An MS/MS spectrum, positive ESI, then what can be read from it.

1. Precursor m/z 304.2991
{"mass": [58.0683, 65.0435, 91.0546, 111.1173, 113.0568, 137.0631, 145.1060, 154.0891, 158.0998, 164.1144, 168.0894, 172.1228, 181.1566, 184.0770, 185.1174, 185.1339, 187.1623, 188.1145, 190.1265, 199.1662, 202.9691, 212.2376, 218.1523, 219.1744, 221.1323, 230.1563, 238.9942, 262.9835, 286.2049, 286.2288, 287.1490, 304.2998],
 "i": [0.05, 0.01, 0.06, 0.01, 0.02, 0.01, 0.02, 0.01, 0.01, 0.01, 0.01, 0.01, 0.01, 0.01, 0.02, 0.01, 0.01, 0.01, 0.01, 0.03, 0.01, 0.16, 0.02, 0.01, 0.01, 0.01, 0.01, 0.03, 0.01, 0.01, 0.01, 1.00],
 "label": ["", "", "C7H7+", "C8H15+", "", "", "", "", "", "", "", "", "", "", "", "", "", "", "", "", "", "C14H30N+ (C7H8 lost)", "", "", "", "", "", "", "", "", "", "C21H38N+ (precursor)"]}
Assignment: Composition C21H38N+; not identified further. Class: Benzene and substituted derivatives. Elutes at 1.1 min.

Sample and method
Organism: Rattus norvegicus
Preparation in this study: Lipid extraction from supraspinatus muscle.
Setting: right shoulder
Health: rotator cuff tear
Material: supraspinatus muscle
Time: 60 days after surgery
Data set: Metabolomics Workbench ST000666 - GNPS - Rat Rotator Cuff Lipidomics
